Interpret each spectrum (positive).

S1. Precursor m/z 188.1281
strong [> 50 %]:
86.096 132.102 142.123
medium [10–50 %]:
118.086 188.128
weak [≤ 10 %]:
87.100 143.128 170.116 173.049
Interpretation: C9H18NO3+; most likely C9H17NO3 as [M+H]+. No structure assigned. Estimated probability 0.97. Observed at 2.6 min.
Assigned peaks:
- 86.096 C5H12N+ (C4H6O3 lost)
- 118.086 C5H12NO2+ (C4H6O lost)
- 132.102 C6H14NO2+ (C3H4O lost)
- 142.123 C8H16NO+ (CH2O2 lost)
- 188.128 C9H18NO3+ (precursor)

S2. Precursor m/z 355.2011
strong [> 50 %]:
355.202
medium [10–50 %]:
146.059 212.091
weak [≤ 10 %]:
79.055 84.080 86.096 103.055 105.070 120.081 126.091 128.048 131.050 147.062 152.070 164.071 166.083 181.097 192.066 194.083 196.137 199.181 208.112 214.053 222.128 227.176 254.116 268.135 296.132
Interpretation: The ion is C21H27N2O3+. Estimated probability 0.93. Observed at 2.6 min.
Assigned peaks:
- 79.055 C6H7+
- 84.080 C5H10N+
- 86.096 C5H12N+
- 105.070 C8H9+
- 120.081 C8H10N+
- 126.091 C7H12NO+
- 131.050 C9H7O+
- 146.059 C9H8NO+
- 152.070 C8H10NO2+
- 164.071 C9H10NO2+ (C12H17NO lost)
- 181.097 C9H13N2O2+ (C12H14O lost)
- 208.112 C15H14N+ (C6H13NO3 lost)
- 222.128 C16H16N+ (C5H11NO3 lost)
- 355.202 C21H27N2O3+ (precursor)

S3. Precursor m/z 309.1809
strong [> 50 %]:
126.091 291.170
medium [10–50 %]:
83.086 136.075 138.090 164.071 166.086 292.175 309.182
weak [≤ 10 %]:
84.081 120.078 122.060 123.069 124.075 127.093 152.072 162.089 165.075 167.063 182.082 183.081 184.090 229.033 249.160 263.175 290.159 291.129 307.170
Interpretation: The ion is C16H25N2O4+. Estimated probability 0.94. Observed at 2.6 min.
Assigned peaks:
- 83.086 C6H11+
- 84.081 C5H10N+
- 124.075 C7H10NO+ (C9H15NO3 lost)
- 126.091 C7H12NO+ (C9H13NO3 lost)
- 164.071 C9H10NO2+ (C7H15NO2 lost)
- 166.086 C9H12NO2+ (C7H13NO2 lost)
- 182.082 C9H12NO3+ (C7H13NO lost)
- 249.160 C14H21N2O2+ (C2H4O2 lost)
- 263.175 C15H23N2O2+ (CH2O2 lost)
- 291.170 C16H23N2O3+ (H2O lost)
- 309.182 C16H25N2O4+ (precursor)

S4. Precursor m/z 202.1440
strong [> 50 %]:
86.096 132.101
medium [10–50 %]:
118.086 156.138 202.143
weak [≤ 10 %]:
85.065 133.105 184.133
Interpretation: C10H20NO3+; most likely C10H19NO3 as [M+H]+. No structure assigned. Estimated probability 0.82. Observed at 2.8 min.
Chance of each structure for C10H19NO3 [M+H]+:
- 3-methyl-2-(2-methylpropanoylamino)pentanoic acid, CCC(C)C(NC(=O)C(C)C)C(=O)O: 0.06
- C4:0 N-Acyl Leucine, CCCC(=O)NC(CC(C)C)C(=O)O: 0.04
- something else: 0.90
Assigned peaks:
- 86.096 C5H12N+ (C5H8O3 lost)
- 118.086 C5H12NO2+ (C5H8O lost)
- 132.101 C6H14NO2+ (C4H6O lost)
- 156.138 C9H18NO+ (CH2O2 lost)
- 184.133 C10H18NO2+ (H2O lost)
- 202.143 C10H20NO3+ (precursor)

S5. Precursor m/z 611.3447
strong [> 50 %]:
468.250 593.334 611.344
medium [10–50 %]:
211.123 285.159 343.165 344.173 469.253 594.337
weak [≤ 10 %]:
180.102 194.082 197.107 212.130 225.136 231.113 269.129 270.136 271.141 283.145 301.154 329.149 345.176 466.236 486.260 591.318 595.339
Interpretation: C33H47N4O7+; most likely C33H46N4O7 as [M+H]+. No structure assigned. Estimated probability 0.97. Observed at 2.8 min.
Assigned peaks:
- 211.123 C14H15N2+
- 285.159 C17H21N2O2+
- 301.154 C17H21N2O3+
- 329.149 C18H21N2O4+
- 343.165 C19H23N2O4+
- 344.173 C19H24N2O4+•
- 468.250 C26H34N3O5+ (C7H13NO2 lost)
- 593.334 C33H45N4O6+ (H2O lost)
- 611.344 C33H47N4O7+ (precursor)

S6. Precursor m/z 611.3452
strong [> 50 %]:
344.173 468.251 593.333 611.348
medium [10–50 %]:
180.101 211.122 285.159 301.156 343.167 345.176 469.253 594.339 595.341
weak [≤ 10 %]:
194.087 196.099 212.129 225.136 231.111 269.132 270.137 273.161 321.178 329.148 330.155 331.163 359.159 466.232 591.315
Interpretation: Not annotated. Observed at 2.8 min.

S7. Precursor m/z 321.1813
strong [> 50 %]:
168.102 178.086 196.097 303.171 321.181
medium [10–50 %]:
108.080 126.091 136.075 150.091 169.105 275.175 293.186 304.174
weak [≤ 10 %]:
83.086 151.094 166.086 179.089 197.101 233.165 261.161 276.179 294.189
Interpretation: The ion is C17H25N2O4+. Estimated probability 1.00. Observed at 2.8 min.
Assigned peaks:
- 83.086 C6H11+
- 108.080 C7H10N+
- 126.091 C7H12NO+ (C10H13NO3 lost)
- 136.075 C8H10NO+ (C9H15NO3 lost)
- 150.091 C9H12NO+ (C8H13NO3 lost)
- 168.102 C9H14NO2+ (C8H11NO2 lost)
- 178.086 C10H12NO2+ (C7H13NO2 lost)
- 196.097 C10H14NO3+ (C7H11NO lost)
- 233.165 C14H21N2O+ (C3H4O3 lost)
- 275.175 C16H23N2O2+ (CH2O2 lost)
- 293.186 C16H25N2O3+ (CO lost)
- 303.171 C17H23N2O3+ (H2O lost)
- 321.181 C17H25N2O4+ (precursor)

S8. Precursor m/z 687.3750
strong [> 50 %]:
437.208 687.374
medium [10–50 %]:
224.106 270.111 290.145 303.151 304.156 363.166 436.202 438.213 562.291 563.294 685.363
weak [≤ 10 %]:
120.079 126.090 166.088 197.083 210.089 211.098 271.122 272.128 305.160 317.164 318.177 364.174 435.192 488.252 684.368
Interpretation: Not annotated. Observed at 2.9 min.

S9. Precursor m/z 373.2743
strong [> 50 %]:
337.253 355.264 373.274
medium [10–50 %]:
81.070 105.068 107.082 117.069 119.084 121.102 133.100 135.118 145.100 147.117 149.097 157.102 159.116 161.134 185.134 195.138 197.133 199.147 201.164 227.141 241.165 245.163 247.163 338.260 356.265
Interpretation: The ion is C24H37O3+. Estimated probability 0.99. Observed at 2.9 min.
Assigned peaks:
- 81.070 C6H9+
- 117.069 C9H9+
- 121.102 C9H13+
- 145.100 C11H13+
- 147.117 C11H15+
- 149.097 C10H13O+
- 157.102 C12H13+
- 159.116 C12H15+
- 195.138 C12H19O2+ (C12H18O lost)
- 197.133 C15H17+ (C9H20O3 lost)
- 199.147 C15H19+ (C9H18O3 lost)
- 201.164 C15H21+ (C9H16O3 lost)
- 337.253 C24H33O+ (2 H2O lost)
- 338.260 C24H34O+•
- 355.264 C24H35O2+ (H2O lost)
- 373.274 C24H37O3+ (precursor)

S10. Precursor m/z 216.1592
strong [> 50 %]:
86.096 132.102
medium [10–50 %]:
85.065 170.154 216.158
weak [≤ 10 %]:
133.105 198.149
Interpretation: C11H22NO3+; most likely C11H21NO3 as [M+H]+. No structure assigned. Likely class: Carboxylic acids and derivatives. Estimated probability 0.99. Observed at 2.9 min.
Chance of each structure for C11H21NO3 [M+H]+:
- 4-methyl-2-(3-methylbutanoylamino)pentanoic acid, CC(C)CC(=O)NC(CC(C)C)C(=O)O (in silico): 0.05
- 4-methyl-2-(2-methylbutanoylamino)pentanoic acid, CCC(C)C(=O)NC(CC(C)C)C(=O)O: 0.05
- something else: 0.90
Assigned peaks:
- 85.065 C5H9O+ (C6H13NO2 lost)
- 86.096 C5H12N+ (C6H10O3 lost)
- 132.102 C6H14NO2+ (C5H8O lost)
- 170.154 C10H20NO+ (CH2O2 lost)
- 198.149 C11H20NO2+ (H2O lost)
- 216.158 C11H22NO3+ (precursor)

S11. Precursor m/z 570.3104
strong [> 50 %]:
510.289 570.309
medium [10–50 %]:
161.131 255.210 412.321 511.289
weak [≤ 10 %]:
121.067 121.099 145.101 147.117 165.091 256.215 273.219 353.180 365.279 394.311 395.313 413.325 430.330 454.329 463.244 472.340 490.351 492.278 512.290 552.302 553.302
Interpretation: C29H48NO8S+; most likely C29H47NO8S as [M+H]+. No structure assigned. Estimated probability 0.93. Observed at 3.0 min.
Assigned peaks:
- 147.117 C11H15+
- 394.311 C27H40NO+ (C2H8O7S lost)
- 412.321 C27H42NO2+ (C2H6O6S lost)
- 430.330 C27H44NO3+ (C2H4O5S lost)
- 492.278 C27H42NO5S+ (C2H6O3 lost)
- 510.289 C27H44NO6S+ (C2H4O2 lost)
- 570.309 C29H48NO8S+ (precursor)

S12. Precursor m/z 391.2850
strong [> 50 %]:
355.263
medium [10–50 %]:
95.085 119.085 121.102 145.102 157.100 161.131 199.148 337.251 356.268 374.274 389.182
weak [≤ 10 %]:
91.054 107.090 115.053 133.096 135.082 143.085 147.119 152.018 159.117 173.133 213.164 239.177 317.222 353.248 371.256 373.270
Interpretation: The ion is C24H39O4+. Estimated probability 0.98. Observed at 3.1 min.
Assigned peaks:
- 91.054 C7H7+
- 95.085 C7H11+
- 115.053 C9H7+
- 119.085 C9H11+
- 121.102 C9H13+
- 143.085 C11H11+
- 145.102 C11H13+
- 159.117 C12H15+
- 173.133 C13H17+
- 199.148 C15H19+ (C9H20O4 lost)
- 213.164 C16H21+ (C8H18O4 lost)
- 355.263 C24H35O2+ (2 H2O lost)

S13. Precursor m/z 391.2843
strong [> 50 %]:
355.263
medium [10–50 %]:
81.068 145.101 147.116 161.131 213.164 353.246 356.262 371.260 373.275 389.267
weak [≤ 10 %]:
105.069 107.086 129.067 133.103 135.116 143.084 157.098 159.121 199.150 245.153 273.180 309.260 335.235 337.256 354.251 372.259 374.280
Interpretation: The ion is C24H39O4+. Estimated probability 1.00. Observed at 3.1 min.
Assigned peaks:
- 107.086 C8H11+
- 135.116 C10H15+
- 145.101 C11H13+
- 147.116 C11H15+
- 213.164 C16H21+ (C8H18O4 lost)
- 245.153 C16H21O2+ (C8H18O2 lost)
- 355.263 C24H35O2+ (2 H2O lost)
- 373.275 C24H37O3+ (H2O lost)

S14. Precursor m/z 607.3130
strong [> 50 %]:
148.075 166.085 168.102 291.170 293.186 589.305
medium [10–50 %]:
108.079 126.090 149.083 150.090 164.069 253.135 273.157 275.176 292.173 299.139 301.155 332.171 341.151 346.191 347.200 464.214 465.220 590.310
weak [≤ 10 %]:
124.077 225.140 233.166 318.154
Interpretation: C33H43N4O7+; most likely C33H42N4O7 as [M+H]+. No structure assigned. Estimated probability 0.93. Observed at 3.1 min.
Assigned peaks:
- 148.075 C9H10NO+
- 149.083 C9H11NO+•
- 150.090 C9H12NO+
- 164.069 C7H8N4O+•
- 166.085 C7H10N4O+•
- 168.102 C9H14NO2+
- 275.176 C16H23N2O2+
- 291.170 C16H23N2O3+
- 293.186 C16H25N2O3+
- 299.139 C17H19N2O3+
- 301.155 C17H21N2O3+
- 318.154 C14H24NO7+
- 332.171 C15H26NO7+
- 341.151 C22H19N3O+•
- 346.191 C22H24N3O+
- 347.200 C24H27O2+

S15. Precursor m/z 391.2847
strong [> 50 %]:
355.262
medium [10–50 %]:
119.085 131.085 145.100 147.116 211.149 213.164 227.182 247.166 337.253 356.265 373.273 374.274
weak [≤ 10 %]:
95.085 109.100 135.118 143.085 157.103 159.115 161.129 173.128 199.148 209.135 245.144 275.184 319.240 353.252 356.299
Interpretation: The ion is C24H39O4+. Estimated probability 1.00. Observed at 3.2 min.
Assigned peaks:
- 95.085 C7H11+
- 119.085 C9H11+
- 131.085 C10H11+
- 143.085 C11H11+
- 145.100 C11H13+
- 147.116 C11H15+
- 199.148 C15H19+ (C9H20O4 lost)
- 211.149 C16H19+ (C8H20O4 lost)
- 213.164 C16H21+ (C8H18O4 lost)
- 337.253 C24H33O+ (3 H2O lost)
- 355.262 C24H35O2+ (2 H2O lost)
- 373.273 C24H37O3+ (H2O lost)

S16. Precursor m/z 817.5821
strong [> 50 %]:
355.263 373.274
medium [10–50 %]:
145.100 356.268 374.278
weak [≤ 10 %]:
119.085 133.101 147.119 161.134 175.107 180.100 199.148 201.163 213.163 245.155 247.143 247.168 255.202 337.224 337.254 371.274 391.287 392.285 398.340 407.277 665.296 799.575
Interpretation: The ion is C48H81O10+. Estimated probability 1.00. Observed at 3.2 min.
Chance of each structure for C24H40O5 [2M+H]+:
- cholic acid, CC(CCC(=O)O)C1CCC2C3C(O)CC4CC(O)CCC4(C)C3CC(O)C12C: 0.30
- something else: 0.70
Assigned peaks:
- 119.085 C9H11+
- 145.100 C11H13+
- 199.148 C15H19+
- 213.163 C16H21+
- 247.168 C16H23O2+
- 355.263 C24H35O2+
- 373.274 C24H37O3+

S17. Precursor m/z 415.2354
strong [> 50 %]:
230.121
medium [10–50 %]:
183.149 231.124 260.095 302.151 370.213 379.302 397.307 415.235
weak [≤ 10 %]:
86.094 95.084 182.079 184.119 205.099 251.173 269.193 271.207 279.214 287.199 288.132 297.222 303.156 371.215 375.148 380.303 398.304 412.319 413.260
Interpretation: Unassigned. Observed at 3.3 min.

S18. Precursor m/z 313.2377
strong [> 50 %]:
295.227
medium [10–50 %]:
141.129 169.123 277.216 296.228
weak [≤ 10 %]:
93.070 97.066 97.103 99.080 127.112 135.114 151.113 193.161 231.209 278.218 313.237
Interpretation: The ion is C18H33O4+. Estimated probability 1.00. Observed at 3.4 min.
Assigned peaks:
- 99.080 C6H11O+
- 127.112 C8H15O+ (C10H18O3 lost)
- 169.123 C10H17O2+ (C8H16O2 lost)
- 277.216 C18H29O2+ (2 H2O lost)
- 295.227 C18H31O3+ (H2O lost)
- 313.237 C18H33O4+ (precursor)

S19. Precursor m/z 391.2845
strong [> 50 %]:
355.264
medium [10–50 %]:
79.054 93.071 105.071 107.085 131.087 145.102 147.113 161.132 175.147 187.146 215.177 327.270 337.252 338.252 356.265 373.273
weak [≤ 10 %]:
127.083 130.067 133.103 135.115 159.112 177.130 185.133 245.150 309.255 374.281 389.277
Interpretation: The ion is C24H39O4+. Likely class: Steroids and steroid derivatives. Estimated probability 1.00. Observed at 3.4 min.
Assigned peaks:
- 79.054 C6H7+
- 93.071 C7H9+
- 107.085 C8H11+
- 145.102 C11H13+
- 161.132 C12H17+
- 185.133 C14H17+
- 337.252 C24H33O+ (3 H2O lost)
- 355.264 C24H35O2+ (2 H2O lost)
- 373.273 C24H37O3+ (H2O lost)

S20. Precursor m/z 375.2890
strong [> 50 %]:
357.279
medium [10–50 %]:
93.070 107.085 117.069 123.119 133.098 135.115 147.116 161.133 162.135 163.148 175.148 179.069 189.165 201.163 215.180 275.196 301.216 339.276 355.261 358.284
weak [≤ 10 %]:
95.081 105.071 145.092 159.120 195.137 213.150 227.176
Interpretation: The ion is C24H39O3+. Likely class: Steroids and steroid derivatives. Estimated probability 1.00. Observed at 3.6 min.
Assigned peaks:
- 93.070 C7H9+
- 107.085 C8H11+
- 147.116 C11H15+
- 161.133 C12H17+
- 163.148 C12H19+
- 175.148 C13H19+
- 179.069 C10H11O3+ (C14H28 lost)
- 195.137 C12H19O2+ (C12H20O lost)
- 201.163 C15H21+ (C9H18O3 lost)
- 215.180 C16H23+ (C8H16O3 lost)
- 301.216 C20H29O2+ (C4H10O lost)
- 357.279 C24H37O2+ (H2O lost)
